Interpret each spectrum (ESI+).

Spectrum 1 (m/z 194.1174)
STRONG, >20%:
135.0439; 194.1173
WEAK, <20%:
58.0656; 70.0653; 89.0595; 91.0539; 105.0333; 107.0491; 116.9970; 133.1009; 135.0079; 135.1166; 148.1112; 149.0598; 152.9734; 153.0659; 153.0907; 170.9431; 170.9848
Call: Ion formula C11H16NO2+; adduct and structure open. RT 281 s.
Fragment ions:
  58.0656: C3H8N+ loss of C8H8O2
  70.0653: C4H8N+ loss of C7H8O2
  91.0539: C7H7+ loss of C4H9NO2
  105.0333: C7H5O+ loss of C4H11NO
  107.0491: C7H7O+ loss of C4H9NO
  133.1009: C10H13+ loss of CH3NO2
  135.0439: C8H7O2+ loss of C3H9N
  135.1166: C10H15+ loss of CHNO2
  148.1112: C10H14N+ loss of CH2O2
  149.0598: C9H9O2+ loss of C2H7N
  153.0907: C9H13O2+ loss of C2H3N
  194.1173: C11H16NO2+ (precursor)

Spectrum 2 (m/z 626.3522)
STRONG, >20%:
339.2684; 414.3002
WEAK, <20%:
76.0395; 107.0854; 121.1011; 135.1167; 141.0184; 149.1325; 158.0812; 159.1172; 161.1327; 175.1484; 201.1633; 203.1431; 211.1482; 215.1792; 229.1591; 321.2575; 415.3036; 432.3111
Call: Likely formula C32H51NO11 ([M+H]+, ion C32H52NO11+). Class: Steroids and steroid derivatives. RT 275 s.
Chance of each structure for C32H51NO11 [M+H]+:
  Glycochenodeoxycholic acid 3-glucuronide, CC(CCC(=O)NCC(=O)O)C1CCC2C3C(O)CC4CC(OC5OC(C(=O)O)C(O)C(O)C5O)CCC4(C)C3CCC12C: 17%
  CC(CCC(=O)NCC(=O)O)C1CCC2C3CCC4CC(OC5OC(C(=O)O)C(O)C(O)C5O)CCC4(C)C3CC(O)C12C (in silico): 12%
  none of these: 71%
Fragment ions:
  76.0395: C2H6NO2+
  107.0854: C8H11+
  121.1011: C9H13+
  135.1167: C10H15+
  141.0184: C6H5O4+
  149.1325: C11H17+
  158.0812: C7H12NO3+
  159.1172: C12H15+
  161.1327: C12H17+
  175.1484: C13H19+
  201.1633: C15H21+
  203.1431: C14H19O+
  211.1482: C16H19+
  215.1792: C16H23+
  229.1591: C16H21O+
  321.2575: C24H33+
  339.2684: C24H35O+
  414.3002: C26H40NO3+
  432.3111: C26H42NO4+ loss of C6H10O7

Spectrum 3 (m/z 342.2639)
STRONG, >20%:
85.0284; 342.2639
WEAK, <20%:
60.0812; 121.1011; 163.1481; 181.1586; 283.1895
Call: CAR 12:1, C19H35NO4, [M+H]+; acylcarnitine by its class-specific fragments. RT 286 s.
Fragment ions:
  60.0812: C3H10N+
  85.0284: C4H5O2+
  121.1011: C9H13+
  163.1481: C12H19+ loss of C7H17NO4
  181.1586: C12H21O+ loss of C7H15NO3
  283.1895: C16H27O4+ loss of C3H9N
  342.2639: C19H36NO4+ (precursor)

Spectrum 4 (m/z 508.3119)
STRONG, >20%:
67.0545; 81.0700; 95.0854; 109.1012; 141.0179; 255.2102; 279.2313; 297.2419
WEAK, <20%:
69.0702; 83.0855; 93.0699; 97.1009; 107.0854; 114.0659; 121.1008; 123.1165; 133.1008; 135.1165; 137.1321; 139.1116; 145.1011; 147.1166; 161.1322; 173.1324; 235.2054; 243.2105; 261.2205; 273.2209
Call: Likely formula C24H42O10 ([M+NH4]+, ion C24H46NO10+). Class: Fatty Acyls. RT 289 s.
Chance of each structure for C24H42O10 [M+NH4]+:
  12-Hydroxy-13-O-glucuronoside-octadec-9Z-enoate, CCCCCC(O)C(CC=CCCCCCCCC(=O)O)OC1OC(C(=O)O)C(O)C(O)C1O: 11%
  12-O-Glucuronoside-13-hydroxyoctadec-9Z-enoate, CCCCCC(OC1OC(C(=O)O)C(O)C(O)C1O)C(O)CC=CCCCCCCCC(=O)O: 11%
  9-Hydroxy-10-O-glucuronoside-12Z-octadecenoate, CCCCCC=CCC(OC1OC(C(=O)O)C(O)C(O)C1O)C(O)CCCCCCCC(=O)O: 6%
  10-Hydroxy-octadec-12Z-enoate-9-glucuronide, CCCCCC=CCC(O)C(CCCCCCCC(=O)O)OC1OC(C(=O)O)C(O)C(O)C1O: 4%
  none of these: 68%
Fragment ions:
  67.0545: C5H7+
  69.0702: C5H9+
  81.0700: C6H9+
  83.0855: C6H11+
  93.0699: C7H9+
  95.0854: C7H11+
  97.1009: C7H13+
  107.0854: C8H11+
  109.1012: C8H13+
  121.1008: C9H13+
  123.1165: C9H15+
  133.1008: C10H13+
  135.1165: C10H15+
  137.1321: C10H17+
  139.1116: C9H15O+
  141.0179: C6H5O4+
  145.1011: C11H13+
  147.1166: C11H15+
  161.1322: C12H17+
  173.1324: C13H17+
  235.2054: C16H27O+
  243.2105: C18H27+
  255.2102: C19H27+
  261.2205: C18H29O+
  273.2209: C19H29O+
  279.2313: C18H31O2+
  297.2419: C18H33O3+

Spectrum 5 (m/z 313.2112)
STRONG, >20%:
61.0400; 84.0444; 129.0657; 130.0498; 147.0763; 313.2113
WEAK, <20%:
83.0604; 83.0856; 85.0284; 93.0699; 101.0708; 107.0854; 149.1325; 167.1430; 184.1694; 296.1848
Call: Ion formula C16H29N2O4+; adduct and structure open. Class: Carboxylic acids and derivatives. RT 273 s.
Fragment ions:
  83.0604: C4H7N2+
  83.0856: C6H11+
  84.0444: C4H6NO+
  85.0284: C4H5O2+
  93.0699: C7H9+
  101.0708: C4H9N2O+
  107.0854: C8H11+
  129.0657: C5H9N2O2+ loss of C11H20O2
  130.0498: C5H8NO3+ loss of C11H21NO
  147.0763: C5H11N2O3+ loss of C11H18O
  149.1325: C11H17+ loss of C5H12N2O4
  167.1430: C11H19O+ loss of C5H10N2O3
  184.1694: C11H22NO+ loss of C5H7NO3
  296.1848: C16H26NO4+ loss of NH3
  313.2113: C16H29N2O4+ (precursor)

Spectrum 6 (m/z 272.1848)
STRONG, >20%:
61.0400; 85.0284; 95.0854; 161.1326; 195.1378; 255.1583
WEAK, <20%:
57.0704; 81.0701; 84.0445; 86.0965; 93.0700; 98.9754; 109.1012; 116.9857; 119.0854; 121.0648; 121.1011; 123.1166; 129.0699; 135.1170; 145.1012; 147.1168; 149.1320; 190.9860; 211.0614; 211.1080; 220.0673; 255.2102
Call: Ion formula C14H26NO4+; adduct and structure open. RT 284 s.
Fragment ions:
  57.0704: C4H9+
  81.0701: C6H9+ loss of C8H17NO4
  84.0445: C4H6NO+ loss of C10H20O3
  85.0284: C4H5O2+ loss of C10H21NO2
  86.0965: C5H12N+ loss of C9H14O4
  93.0700: C7H9+ loss of C7H17NO4
  95.0854: C7H11+ loss of C7H15NO4
  109.1012: C8H13+ loss of C6H13NO4
  119.0854: C9H11+ loss of C5H15NO4
  121.0648: C8H9O+ loss of C6H17NO3
  121.1011: C9H13+ loss of C5H13NO4
  123.1166: C9H15+ loss of C5H11NO4
  129.0699: C10H9+ loss of C4H17NO4
  135.1170: C10H15+ loss of C4H11NO4
  145.1012: C11H13+ loss of C3H13NO4
  147.1168: C11H15+ loss of C3H11NO4
  149.1320: C11H17+ loss of C3H9NO4
  161.1326: C12H17+ loss of C2H9NO4
  195.1378: C12H19O2+ loss of C2H7NO2
  255.1583: C14H23O4+ loss of NH3

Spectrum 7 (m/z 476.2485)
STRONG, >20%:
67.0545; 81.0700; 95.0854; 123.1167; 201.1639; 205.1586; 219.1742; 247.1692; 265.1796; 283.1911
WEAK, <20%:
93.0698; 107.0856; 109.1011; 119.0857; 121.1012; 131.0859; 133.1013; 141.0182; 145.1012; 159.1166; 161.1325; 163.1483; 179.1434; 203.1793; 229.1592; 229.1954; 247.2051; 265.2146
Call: Likely formula C22H34O10 ([M+NH4]+, ion C22H38NO10+). RT 279 s.
Fragment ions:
  67.0545: C5H7+
  81.0700: C6H9+
  93.0698: C7H9+
  95.0854: C7H11+
  107.0856: C8H11+
  109.1011: C8H13+
  119.0857: C9H11+
  121.1012: C9H13+
  123.1167: C9H15+
  131.0859: C10H11+
  133.1013: C10H13+
  141.0182: C6H5O4+
  145.1012: C11H13+
  159.1166: C12H15+
  161.1325: C12H17+
  163.1483: C12H19+
  179.1434: C12H19O+
  201.1639: C15H21+
  203.1793: C15H23+
  205.1586: C14H21O+
  219.1742: C15H23O+
  229.1592: C16H21O+
  229.1954: C17H25+
  247.1692: C16H23O2+
  247.2051: C17H27O+
  265.1796: C16H25O3+
  283.1911: C16H27O4+ loss of C6H11NO6

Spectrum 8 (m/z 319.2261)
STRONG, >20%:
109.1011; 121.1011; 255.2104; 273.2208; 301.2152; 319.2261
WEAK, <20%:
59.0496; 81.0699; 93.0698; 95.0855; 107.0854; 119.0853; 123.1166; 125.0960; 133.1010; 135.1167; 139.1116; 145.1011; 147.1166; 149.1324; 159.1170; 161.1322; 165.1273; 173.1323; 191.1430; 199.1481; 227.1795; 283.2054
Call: Ion formula C20H31O3+; adduct and structure open. Class: Prenol lipids. RT 286 s.
Fragment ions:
  59.0496: C3H7O+
  81.0699: C6H9+
  93.0698: C7H9+
  95.0855: C7H11+
  107.0854: C8H11+
  109.1011: C8H13+
  119.0853: C9H11+
  121.1011: C9H13+ loss of C11H18O3
  123.1166: C9H15+ loss of C11H16O3
  125.0960: C8H13O+ loss of C12H18O2
  133.1010: C10H13+ loss of C10H18O3
  135.1167: C10H15+ loss of C10H16O3
  139.1116: C9H15O+ loss of C11H16O2
  145.1011: C11H13+ loss of C9H18O3
  147.1166: C11H15+ loss of C9H16O3
  149.1324: C11H17+ loss of C9H14O3
  159.1170: C12H15+ loss of C8H16O3
  161.1322: C12H17+ loss of C8H14O3
  165.1273: C11H17O+ loss of C9H14O2
  173.1323: C13H17+ loss of C7H14O3
  191.1430: C13H19O+ loss of C7H12O2
  199.1481: C15H19+ loss of C5H12O3
  227.1795: C17H23+ loss of C3H8O3
  255.2104: C19H27+ loss of CH2O2 + H2O
  273.2208: C19H29O+ loss of CH2O2
  283.2054: C20H27O+ loss of 2 H2O
  301.2152: C20H29O2+ loss of H2O
  319.2261: C20H31O3+ (precursor)

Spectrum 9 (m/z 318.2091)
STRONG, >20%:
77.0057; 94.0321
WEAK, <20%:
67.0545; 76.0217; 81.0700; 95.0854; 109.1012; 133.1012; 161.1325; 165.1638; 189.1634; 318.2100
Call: Ion formula C16H32NO3S+; adduct and structure open. RT 274 s.
Fragment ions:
  67.0545: C5H7+
  76.0217: C2H6NS+
  77.0057: C2H5OS+
  81.0700: C6H9+
  94.0321: C2H8NOS+
  95.0854: C7H11+
  109.1012: C8H13+
  133.1012: C10H13+ loss of C6H19NO3S
  161.1325: C12H17+ loss of C4H15NO3S
  165.1638: C12H21+ loss of C4H11NO3S
  189.1634: C14H21+ loss of C2H11NO3S
  318.2100: C16H32NO3S+ (precursor)

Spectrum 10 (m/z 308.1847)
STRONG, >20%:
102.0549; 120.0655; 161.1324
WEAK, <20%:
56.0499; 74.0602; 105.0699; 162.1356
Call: Likely formula C17H25NO4 ([M+H]+, ion C17H26NO4+). RT 288 s.
Chance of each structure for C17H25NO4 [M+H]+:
  CC(C)Cc1ccc(C(C)C(=O)NC(C(=O)O)C(C)O)cc1: 39%
  none of these: 61%
Fragment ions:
  56.0499: C3H6N+
  74.0602: C3H8NO+
  102.0549: C4H8NO2+
  105.0699: C8H9+
  120.0655: C4H10NO3+ loss of C13H16O
  161.1324: C12H17+ loss of C5H9NO4

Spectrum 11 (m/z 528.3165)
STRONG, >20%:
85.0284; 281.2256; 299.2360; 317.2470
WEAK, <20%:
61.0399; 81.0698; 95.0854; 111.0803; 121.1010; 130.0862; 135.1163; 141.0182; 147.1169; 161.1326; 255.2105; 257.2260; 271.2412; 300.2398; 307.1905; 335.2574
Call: Likely formula C27H42O9 ([M+NH4]+, ion C27H46NO9+). Class: Steroids and steroid derivatives. RT 282 s.
Fragment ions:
  81.0698: C6H9+
  85.0284: C4H5O2+
  95.0854: C7H11+
  111.0803: C7H11O+
  121.1010: C9H13+
  135.1163: C10H15+
  141.0182: C6H5O4+
  147.1169: C11H15+
  161.1326: C12H17+
  255.2105: C19H27+
  257.2260: C19H29+
  271.2412: C20H31+
  281.2256: C21H29+
  299.2360: C21H31O+
  307.1905: C18H27O4+
  317.2470: C21H33O2+
  335.2574: C21H35O3+ loss of C6H11NO6

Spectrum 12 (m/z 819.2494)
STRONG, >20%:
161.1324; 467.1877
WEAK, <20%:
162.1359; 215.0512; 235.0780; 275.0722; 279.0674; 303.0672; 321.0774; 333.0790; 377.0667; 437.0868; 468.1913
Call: Unassigned. RT 277 s.

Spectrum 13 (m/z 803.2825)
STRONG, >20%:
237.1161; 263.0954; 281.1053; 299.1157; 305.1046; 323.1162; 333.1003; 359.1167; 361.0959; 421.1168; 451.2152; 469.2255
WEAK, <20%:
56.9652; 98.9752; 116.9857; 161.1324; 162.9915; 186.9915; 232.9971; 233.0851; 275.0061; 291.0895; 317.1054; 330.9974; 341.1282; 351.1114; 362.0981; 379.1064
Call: No annotation. RT 278 s.

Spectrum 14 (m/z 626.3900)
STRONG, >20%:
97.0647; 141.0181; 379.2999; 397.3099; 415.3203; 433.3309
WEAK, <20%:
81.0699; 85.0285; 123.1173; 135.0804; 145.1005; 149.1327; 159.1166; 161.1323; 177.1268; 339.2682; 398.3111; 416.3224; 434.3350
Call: Likely formula C33H52O10 ([M+NH4]+, ion C33H56NO10+). Class: Steroids and steroid derivatives. RT 288 s.
Fragment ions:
  81.0699: C6H9+
  85.0285: C4H5O2+
  97.0647: C6H9O+
  123.1173: C9H15+
  135.0804: C9H11O+
  141.0181: C6H5O4+
  145.1005: C11H13+
  149.1327: C11H17+
  159.1166: C12H15+
  161.1323: C12H17+
  177.1268: C12H17O+
  339.2682: C24H35O+
  397.3099: C27H41O2+
  415.3203: C27H43O3+
  433.3309: C27H45O4+ loss of C6H11NO6

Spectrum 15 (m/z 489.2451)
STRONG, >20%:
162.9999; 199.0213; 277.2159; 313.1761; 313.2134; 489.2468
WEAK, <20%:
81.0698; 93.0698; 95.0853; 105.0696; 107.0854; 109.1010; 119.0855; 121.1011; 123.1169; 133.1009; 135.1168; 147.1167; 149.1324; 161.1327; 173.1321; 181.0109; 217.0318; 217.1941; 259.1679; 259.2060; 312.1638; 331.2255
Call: [M+Na]+ of C25H38O8: Androsterone glucuronide, CC12CCC3C(CCC4CC(OC5OC(C(=O)O)C(O)C(O)C5O)CCC43C)C1CCC2=O, or an isomer much like it. RT 274 s.
Chance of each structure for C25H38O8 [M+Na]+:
  Androsterone glucuronide, CC12CCC3C(CCC4CC(OC5OC(C(=O)O)C(O)C(O)C5O)CCC43C)C1CCC2=O: 47%
  5alpha-dihydrotestosterone 17-O-(beta-glucuronate), CC12CCC(=O)CC1CCC1C2CCC2(C)C(OC3OC(C(=O)O)C(O)C(O)C3O)CCC12: 5%
  none of these: 48%
Fragment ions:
  81.0698: C6H9+
  93.0698: C7H9+
  95.0853: C7H11+
  105.0696: C8H9+
  107.0854: C8H11+
  109.1010: C8H13+
  119.0855: C9H11+
  121.1011: C9H13+
  123.1169: C9H15+
  133.1009: C10H13+
  135.1168: C10H15+
  147.1167: C11H15+
  149.1324: C11H17+
  161.1327: C12H17+
  162.9999: C6H4NaO4+
  173.1321: C13H17+
  181.0109: C6H6NaO5+
  199.0213: C6H8NaO6+
  217.0318: C6H10NaO7+
  217.1941: C16H25+
  259.1679: C17H23O2+
  259.2060: C18H27O+
  277.2159: C18H29O2+
  313.1761: C18H26NaO3+ loss of C7H12O5
  313.2134: C19H30NaO2+ loss of C6H8O6
  489.2468: C25H38NaO8+ (precursor)

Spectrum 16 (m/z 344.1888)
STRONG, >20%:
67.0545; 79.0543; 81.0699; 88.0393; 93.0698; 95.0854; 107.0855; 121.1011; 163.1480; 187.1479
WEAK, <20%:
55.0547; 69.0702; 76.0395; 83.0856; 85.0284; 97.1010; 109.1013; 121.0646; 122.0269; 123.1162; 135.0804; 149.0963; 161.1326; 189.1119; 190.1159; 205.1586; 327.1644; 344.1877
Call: Best ion formula, uncertain: C17H30NO4S+. RT 279 s.
Fragment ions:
  55.0547: C4H7+
  67.0545: C5H7+
  69.0702: C5H9+
  76.0395: C2H6NO2+
  79.0543: C6H7+
  81.0699: C6H9+
  83.0856: C6H11+
  85.0284: C4H5O2+
  88.0393: C3H6NO2+
  93.0698: C7H9+
  95.0854: C7H11+
  97.1010: C7H13+
  107.0855: C8H11+
  109.1013: C8H13+
  121.0646: C8H9O+
  121.1011: C9H13+
  122.0269: C3H8NO2S+
  123.1162: C9H15+
  135.0804: C9H11O+
  149.0963: C10H13O+ loss of C7H17NO3S
  161.1326: C12H17+ loss of C5H13NO4S
  163.1480: C12H19+ loss of C5H11NO4S
  187.1479: C14H19+ loss of C3H11NO4S
  189.1119: C9H17O4+ loss of C8H13NS
  205.1586: C14H21O+ loss of C3H9NO3S
  344.1877: C17H30NO4S+ (precursor)

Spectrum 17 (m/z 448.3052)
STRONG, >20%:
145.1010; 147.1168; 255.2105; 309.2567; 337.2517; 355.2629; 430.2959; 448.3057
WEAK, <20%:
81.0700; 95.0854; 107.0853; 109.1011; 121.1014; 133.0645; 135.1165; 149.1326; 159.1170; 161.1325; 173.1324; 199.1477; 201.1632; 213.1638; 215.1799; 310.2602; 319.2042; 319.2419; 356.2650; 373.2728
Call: Best ion formula, uncertain: C26H42NO5+. RT 290 s.
Fragment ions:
  81.0700: C6H9+
  95.0854: C7H11+
  107.0853: C8H11+
  109.1011: C8H13+
  121.1014: C9H13+
  133.0645: C9H9O+
  135.1165: C10H15+
  145.1010: C11H13+
  147.1168: C11H15+
  149.1326: C11H17+
  159.1170: C12H15+
  161.1325: C12H17+
  173.1324: C13H17+
  199.1477: C15H19+
  201.1632: C15H21+
  213.1638: C16H21+
  215.1799: C16H23+
  255.2105: C19H27+ loss of C7H15NO5
  309.2567: C23H33+ loss of C3H9NO5
  319.2042: C23H27O+ loss of C3H15NO4
  319.2419: C24H31+ loss of C2H11NO5
  337.2517: C24H33O+ loss of C2H9NO4
  355.2629: C24H35O2+ loss of C2H7NO3
  373.2728: C24H37O3+ loss of C2H5NO2
  430.2959: C26H40NO4+ loss of H2O
  448.3057: C26H42NO5+ (precursor)

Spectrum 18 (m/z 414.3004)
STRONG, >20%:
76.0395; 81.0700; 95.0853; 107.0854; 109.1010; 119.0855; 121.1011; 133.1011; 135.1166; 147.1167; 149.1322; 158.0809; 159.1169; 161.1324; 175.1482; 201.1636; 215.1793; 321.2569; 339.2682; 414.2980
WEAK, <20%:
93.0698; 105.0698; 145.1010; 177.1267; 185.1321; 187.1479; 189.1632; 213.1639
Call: Ion formula C26H40NO3+; adduct and structure open. Class: Steroids and steroid derivatives. RT 272 s.
Fragment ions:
  76.0395: C2H6NO2+
  81.0700: C6H9+
  93.0698: C7H9+
  95.0853: C7H11+
  105.0698: C8H9+
  107.0854: C8H11+
  109.1010: C8H13+
  119.0855: C9H11+
  121.1011: C9H13+
  133.1011: C10H13+
  135.1166: C10H15+
  145.1010: C11H13+
  147.1167: C11H15+
  149.1322: C11H17+
  158.0809: C7H12NO3+
  159.1169: C12H15+
  161.1324: C12H17+
  175.1482: C13H19+
  177.1267: C12H17O+
  185.1321: C14H17+
  187.1479: C14H19+
  189.1632: C14H21+
  201.1636: C15H21+
  213.1639: C16H21+
  215.1793: C16H23+ loss of C10H17NO3
  321.2569: C24H33+ loss of C2H7NO3
  339.2682: C24H35O+ loss of C2H5NO2
  414.2980: C26H40NO3+ (precursor)

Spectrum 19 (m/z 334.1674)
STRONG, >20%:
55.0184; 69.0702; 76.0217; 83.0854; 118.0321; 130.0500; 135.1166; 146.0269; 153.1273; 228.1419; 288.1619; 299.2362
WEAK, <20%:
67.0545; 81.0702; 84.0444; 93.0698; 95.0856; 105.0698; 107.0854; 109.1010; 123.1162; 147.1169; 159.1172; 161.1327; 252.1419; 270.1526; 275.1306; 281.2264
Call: Likely formula C15H27NO5S ([M+H]+, ion C15H28NO5S+). Class: Carboxylic acids and derivatives. RT 281 s.
Chance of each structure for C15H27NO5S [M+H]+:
  CCCCCCCC(CC(=O)O)SCC(NC(C)=O)C(=O)O (in silico): 11%
  CCCCCCCC(O)CC(=O)SCC(NC(C)=O)C(=O)O (in silico): 4%
  none of these: 85%
Fragment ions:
  55.0184: C3H3O+
  67.0545: C5H7+
  69.0702: C5H9+
  76.0217: C2H6NS+
  81.0702: C6H9+
  83.0854: C6H11+
  84.0444: C4H6NO+
  93.0698: C7H9+
  95.0856: C7H11+
  105.0698: C8H9+
  107.0854: C8H11+
  109.1010: C8H13+
  118.0321: C4H8NOS+
  123.1162: C9H15+
  130.0500: C5H8NO3+
  135.1166: C10H15+ loss of C5H13NO5S
  146.0269: C5H8NO2S+ loss of C10H20O3
  147.1169: C11H15+ loss of C4H13NO5S
  153.1273: C10H17O+ loss of C5H11NO4S
  159.1172: C12H15+ loss of C3H13NO5S
  161.1327: C12H17+ loss of C3H11NO5S
  228.1419: C12H22NOS+ loss of C3H6O4
  252.1419: C14H22NOS+ loss of CH6O4
  270.1526: C14H24NO2S+ loss of CH2O2 + H2O
  275.1306: C13H23O4S+ loss of C2H5NO
  288.1619: C14H26NO3S+ loss of CH2O2

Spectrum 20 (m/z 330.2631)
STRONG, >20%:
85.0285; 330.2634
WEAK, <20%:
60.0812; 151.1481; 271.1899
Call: Fragments are those of a acylcarnitine. Mass fits CAR 11:0, C18H35NO4, as [M+H]+. Branching and the place of the chain on the backbone are not determined. RT 281 s.
Fragment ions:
  60.0812: C3H10N+
  85.0285: C4H5O2+
  151.1481: C11H19+ loss of C7H17NO4
  271.1899: C15H27O4+ loss of C3H9N
  330.2634: C18H36NO4+ (precursor)

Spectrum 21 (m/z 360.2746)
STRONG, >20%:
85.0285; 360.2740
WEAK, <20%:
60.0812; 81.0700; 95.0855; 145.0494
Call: acylcarnitine; CAR 12:0;O; C19H37NO5; [M+H]+. RT 279 s.
Fragment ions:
  60.0812: C3H10N+
  81.0700: C6H9+
  85.0285: C4H5O2+
  95.0855: C7H11+
  145.0494: C6H9O4+
  360.2740: C19H38NO5+ (precursor)

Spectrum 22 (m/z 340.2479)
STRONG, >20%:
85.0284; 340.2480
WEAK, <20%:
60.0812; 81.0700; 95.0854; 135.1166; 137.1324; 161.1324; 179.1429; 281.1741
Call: acylcarnitine; CAR 12:2; C19H33NO4; [M+H]+. RT 270 s.
Fragment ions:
  60.0812: C3H10N+
  81.0700: C6H9+
  85.0284: C4H5O2+
  95.0854: C7H11+
  135.1166: C10H15+
  137.1324: C10H17+
  161.1324: C12H17+ loss of C7H17NO4
  179.1429: C12H19O+ loss of C7H15NO3
  281.1741: C16H25O4+ loss of C3H9N
  340.2480: C19H34NO4+ (precursor)

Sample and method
Sample origin: Homo sapiens
Instrument: Q Exactive
Study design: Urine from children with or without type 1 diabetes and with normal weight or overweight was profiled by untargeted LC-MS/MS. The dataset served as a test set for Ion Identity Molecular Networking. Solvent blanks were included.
This injection: material: urine; method: C18 RP-UHPLC, positive mode, Q Exactive
Study: IIN - Seed Urine Data
Repository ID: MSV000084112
